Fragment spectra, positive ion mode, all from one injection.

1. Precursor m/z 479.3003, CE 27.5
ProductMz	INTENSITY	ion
69.0342	73	C4H5O+
85.0291	376	C4H5O2+
85.0655	86	C5H9O+
93.0705	118	C7H9+
95.0864	76	C7H11+
97.0289	109	C5H5O2+
105.0702	106	C8H9+
107.0860	123	C8H11+
109.1014	94	C8H13+
119.0861	75	C9H11+
121.1013	66	C9H13+
127.0392	83	C6H7O3+
133.1015	69	C10H13+
135.1171	78	C10H15+
145.1014	97	C11H13+
147.1167	181	C11H15+
159.1171	97	C12H15+
161.1324	105	C12H17+
173.1330	89	C13H17+
203.1435	87	C14H19O+
241.1947	71	C18H25+
255.2113	72	C19H27+
281.2264	252	C21H29+
299.2368	1000	C21H31O+
317.2462	127
336.1222	71
337.1270	80
479.3001	336	precursor
Annotation?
Composition C27H43O7+; not identified further. Likely class: Steroids and steroid derivatives.
Ranked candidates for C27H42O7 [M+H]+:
- pregnenolone 3-glucoside, CC(=O)C1CCC2C3CC=C4CC(OC5OC(CO)C(O)C(O)C5O)CCC4(C)C3CCC12C 0.18
- something else 0.82

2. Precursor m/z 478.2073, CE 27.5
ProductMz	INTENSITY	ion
69.0344	20
72.0451	92	C3H6NO+
85.0291	83	C4H5O2+
97.0291	22	C5H5O2+
99.0446	19
107.0496	537	C7H7O+
121.0651	44	C8H9O+
137.0598	200	C8H9O2+
143.0496	60	C10H7O+
145.0650	58	C10H9O+
151.0755	20
163.0388	85	C9H7O3+
163.0757	23	C10H11O2+
175.0753	161	C11H11O2+
192.1018	172	C11H14NO2+
209.0975	63
223.0763	50	C15H11O2+
237.0912	71	C16H13O2+
244.1112	23
253.0881	39
255.1021	23	C16H15O3+
256.1097	51
257.1179	20
269.1173	233	C17H17O3+
285.1123	39	C17H17O4+
298.1461	24
316.1542	342	C18H22NO4+
478.2083	1000	precursor
Annotation?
Likely formula C24H31NO9 ([M+H]+, ion C24H32NO9+). Likely class: Isoquinolines and derivatives.

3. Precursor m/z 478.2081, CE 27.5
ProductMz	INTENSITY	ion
85.0290	11
137.0598	32
143.0491	17
147.0440	17
161.0599	35
178.0863	1000	C10H12NO2+
285.1130	11
316.1544	80	C18H22NO4+
340.1393	27
478.2083	384	precursor
Best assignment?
Likely formula C24H31NO9 ([M+H]+, ion C24H32NO9+). Likely class: Isoquinolines and derivatives.

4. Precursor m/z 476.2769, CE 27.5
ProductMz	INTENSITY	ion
55.0551	68	C4H7+
57.0344	72	C3H5O+
67.0551	274	C5H7+
69.0706	79	C5H9+
79.0550	118	C6H7+
81.0706	274	C6H9+
83.0862	27
91.0548	50	C7H7+
93.0704	201	C7H9+
95.0861	265	C7H11+
105.0702	49	C8H9+
107.0861	106	C8H11+
109.1017	115	C8H13+
119.0857	28
121.1015	98	C9H13+
123.1167	15
131.0855	21
135.1168	53	C10H15+
145.1010	26
149.1325	21
173.1332	18
304.2631	41	C20H34NO+
320.0920	50
321.0967	52
322.1066	17
335.2576	1000	C21H35O3+
336.1236	27
476.2817	16	precursor
Which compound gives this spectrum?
[M+H]+ of LPE 18:3, C23H42NO7P (rule-based lipid annotation). The chain is known only by its carbons and double bonds.

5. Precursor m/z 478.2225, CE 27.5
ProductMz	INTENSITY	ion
292.0966	27
308.1281	12
319.0827	17
320.0916	93	C19H14NO4+
321.0987	44
334.1074	47	C20H16NO4+
336.1228	1000	C20H18NO4+
478.2235	444	precursor
What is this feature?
Ion formula probably C28H32NO6+.

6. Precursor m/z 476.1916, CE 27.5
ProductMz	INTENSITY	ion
58.0653	21
151.0749	30
161.0589	10
298.1065	53	C17H16NO4+
299.1152	205	C17H17NO4+•
314.1385	1000	C18H20NO4+
476.1927	480	precursor
Best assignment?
Composition C24H30NO9+; not identified further.

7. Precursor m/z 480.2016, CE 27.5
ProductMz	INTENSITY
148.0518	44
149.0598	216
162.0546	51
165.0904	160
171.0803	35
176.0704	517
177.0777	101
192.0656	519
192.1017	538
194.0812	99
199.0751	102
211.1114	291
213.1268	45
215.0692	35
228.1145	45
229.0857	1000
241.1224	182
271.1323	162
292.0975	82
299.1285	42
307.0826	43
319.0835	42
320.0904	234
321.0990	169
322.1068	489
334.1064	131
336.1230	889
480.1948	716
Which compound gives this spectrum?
No confident match or formula.

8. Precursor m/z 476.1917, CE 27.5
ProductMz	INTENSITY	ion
58.0661	279	C3H8N+
107.0495	80	C7H7O+
121.0648	10
137.0598	30
151.0757	40	C9H11O2+
175.0754	27
207.0890	134	C11H13NO3+•
209.0961	17
237.0904	17
269.1174	72	C17H17O3+
298.1068	64	C17H16NO4+
299.1149	237	C17H17NO4+•
314.1386	1000	C18H20NO4+
314.1732	70
476.1911	499	precursor
Which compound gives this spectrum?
Composition C24H30NO9+; not identified further.

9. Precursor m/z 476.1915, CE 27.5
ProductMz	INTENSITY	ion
84.0816	10
86.0973	30
97.0290	11
99.0448	36
107.0499	17
147.0441	71	C9H7O2+
192.1028	11
255.1016	10
298.1070	53	C17H16NO4+
299.1154	244	C17H17NO4+•
314.1383	1000	C18H20NO4+
332.1699	17
476.1931	522	precursor
Identity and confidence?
Composition C24H30NO9+; not identified further.

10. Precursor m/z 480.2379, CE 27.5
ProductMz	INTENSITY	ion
149.0596	41	C9H9O2+
170.1166	17
176.0707	219	C10H10NO2+
179.1428	58	C12H19O+
245.1170	67	C15H17O3+
294.1126	80	C18H16NO3+
294.2424	19
307.0848	42
308.0916	37
308.1275	33
320.0948	27
321.0986	83
322.1068	348	C19H16NO4+
323.1152	388	C19H17NO4+•
323.1530	20
336.0866	19
336.1227	161	C20H18NO4+
337.1302	59
338.1034	54	C19H16NO5+
338.1383	958	C20H20NO4+
349.0926	19
350.1019	131	C20H16NO5+
352.0824	91	C19H14NO6+
352.1531	99
364.1170	68	C21H18NO5+
367.1047	88
382.1281	612	C21H20NO6+ loss of C7H14
480.2361	1000	precursor
What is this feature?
Composition C28H34NO6+; not identified further.

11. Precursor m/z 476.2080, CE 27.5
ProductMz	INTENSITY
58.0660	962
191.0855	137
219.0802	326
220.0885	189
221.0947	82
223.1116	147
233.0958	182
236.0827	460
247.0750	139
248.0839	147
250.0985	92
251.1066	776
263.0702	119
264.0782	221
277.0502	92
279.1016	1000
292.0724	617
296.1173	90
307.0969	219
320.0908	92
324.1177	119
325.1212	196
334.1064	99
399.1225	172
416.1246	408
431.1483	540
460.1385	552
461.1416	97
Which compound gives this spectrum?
No confident match or formula.

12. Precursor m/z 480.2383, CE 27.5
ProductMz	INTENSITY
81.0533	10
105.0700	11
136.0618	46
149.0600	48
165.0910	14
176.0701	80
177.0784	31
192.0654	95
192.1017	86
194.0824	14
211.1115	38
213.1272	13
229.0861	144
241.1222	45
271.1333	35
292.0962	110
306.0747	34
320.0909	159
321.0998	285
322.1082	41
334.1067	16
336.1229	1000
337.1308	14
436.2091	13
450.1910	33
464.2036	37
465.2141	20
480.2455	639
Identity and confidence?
Not annotated.

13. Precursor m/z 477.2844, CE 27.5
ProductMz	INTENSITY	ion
67.0550	181	C5H7+
69.0706	119	C5H9+
81.0705	161	C6H9+
91.0547	155	C7H7+
93.0704	137	C7H9+
95.0860	186	C7H11+
105.0702	118	C8H9+
117.0702	131	C9H9+
119.0857	129	C9H11+
129.0702	167	C10H9+
131.0861	180	C10H11+
143.0857	120	C11H11+
145.1013	153	C11H13+
157.1012	154	C12H13+
169.1014	178	C13H13+
171.1171	133	C13H15+
183.1169	161	C14H15+
185.1324	135	C14H17+
209.1329	116	C16H17+
321.0965	239	C16H17O7+
336.1244	119
337.1260	158
349.2164	124	C24H29O2+
367.2260	157	C24H31O3+
417.2638	171	C25H37O5+ loss of C2H4O2
441.2628	422	C27H37O5+ loss of 2 H2O
459.2744	531	C27H39O6+ loss of H2O
477.2837	1000	precursor
Which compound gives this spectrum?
Composition C27H41O7+; not identified further.

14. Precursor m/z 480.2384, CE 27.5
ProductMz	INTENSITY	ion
136.0604	31
137.0583	25
204.0659	107	C11H10NO3+
229.0850	12
292.0967	81	C18H14NO3+
306.0757	10
320.0911	116	C19H14NO4+
321.0995	259	C19H15NO4+•
322.1051	11
334.1081	69	C20H16NO4+
336.1230	1000	C20H18NO4+
480.2402	522	precursor
Identity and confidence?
Ion formula probably C28H34NO6+.

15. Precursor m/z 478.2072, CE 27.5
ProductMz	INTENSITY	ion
58.0659	46	C3H8N+
69.0343	18
72.0451	42	C3H6NO+
85.0291	48	C4H5O2+
97.0290	22
107.0496	492	C7H7O+
121.0650	101	C8H9O+
137.0599	81	C8H9O2+
143.0501	26
145.0649	59	C10H9O+
147.0446	21
153.0547	81	C8H9O3+
159.0438	69	C10H7O2+
175.0759	44	C11H11O2+
178.0858	39	C10H12NO2+
179.0702	40	C10H11O3+
191.0702	62	C11H11O3+
192.1018	83	C11H14NO2+
196.0970	56	C10H14NO3+
208.0968	65	C11H14NO3+
237.0913	40	C16H13O2+
253.0856	98	C16H13O3+
256.1099	16
269.1167	74	C17H17O3+
285.1124	177	C17H17O4+
316.1164	21
316.1537	656	C18H22NO4+
478.2083	1000	precursor
Which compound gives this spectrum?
Likely formula C24H31NO9 ([M+H]+, ion C24H32NO9+). Likely class: Isoquinolines and derivatives.

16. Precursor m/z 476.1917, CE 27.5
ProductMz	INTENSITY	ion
58.0661	29
70.0660	30
72.0816	29
85.0292	13
105.0704	117	C8H9+
116.0711	14
122.0968	50	C8H12N+
150.0918	45	C9H12NO+
151.0756	18
152.0707	13
164.0708	14
180.1026	17
198.1126	72	C10H16NO3+
216.1031	15
216.1228	110	C10H18NO4+
249.1597	59
277.1561	33
297.1824	17
298.1068	55	C17H16NO4+
299.1151	241	C17H17NO4+•
299.1485	11
307.1649	11
314.0685	65
314.1035	34
314.1383	1000	C18H20NO4+
392.2197	54
458.2456	11
476.1928	556	precursor
What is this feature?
Composition C24H30NO9+; not identified further.

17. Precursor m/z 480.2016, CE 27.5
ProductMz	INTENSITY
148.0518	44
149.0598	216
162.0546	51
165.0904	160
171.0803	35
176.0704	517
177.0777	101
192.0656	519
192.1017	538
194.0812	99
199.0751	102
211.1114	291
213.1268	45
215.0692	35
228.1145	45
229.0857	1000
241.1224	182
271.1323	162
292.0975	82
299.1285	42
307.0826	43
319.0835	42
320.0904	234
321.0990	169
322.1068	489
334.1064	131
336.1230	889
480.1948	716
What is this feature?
Unassigned.

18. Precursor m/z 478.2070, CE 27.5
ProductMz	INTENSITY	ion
137.0598	29
143.0489	19
147.0438	12
161.0596	47	C10H9O2+
177.0551	15
178.0863	1000	C10H12NO2+
285.1128	19
316.1548	80	C18H22NO4+
340.1400	19
478.2078	403	precursor
Which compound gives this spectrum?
Composition C24H32NO9+; not identified further.

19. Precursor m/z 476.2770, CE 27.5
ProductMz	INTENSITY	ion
62.0608	351	C2H8NO+
67.0551	221	C5H7+
69.0707	199	C5H9+
79.0550	142	C6H7+
81.0707	428	C6H9+
93.0704	279	C7H9+
95.0861	411	C7H11+
107.0858	130	C8H11+
109.1015	237	C8H13+
121.1017	128	C9H13+
231.1230	66
320.0917	279
321.0948	93
322.1005	86
335.2582	1000	C21H35O3+
336.1237	271
399.7325	63
441.2601	61
458.2644	333
476.2769	435	precursor
Identity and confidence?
Lipid: LPE 18:3 (C23H42NO7P, [M+H]+).

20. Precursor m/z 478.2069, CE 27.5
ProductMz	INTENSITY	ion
85.0290	22
88.0394	12
95.0506	11
107.0495	379	C7H7O+
121.0650	59	C8H9O+
145.0650	60	C10H9O+
147.0439	17
153.0546	84	C8H9O3+
159.0444	93	C10H7O2+
175.0493	13
179.0700	22
191.0699	66	C11H11O3+
192.1011	14
196.0971	53	C10H14NO3+
208.0972	28	C11H14NO3+
213.0913	19
225.0910	24	C15H13O2+
253.0857	166	C16H13O3+
270.0894	12
273.1109	14
285.1117	212	C17H17O4+
316.1541	591	C18H22NO4+
366.6878	14
478.2099	1000	precursor
Which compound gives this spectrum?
Likely formula C24H31NO9 ([M+H]+, ion C24H32NO9+). Likely class: Isoquinolines and derivatives.

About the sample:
Organism listed for the study: Coptis chinensis
MS platform: Q Exactive
Project: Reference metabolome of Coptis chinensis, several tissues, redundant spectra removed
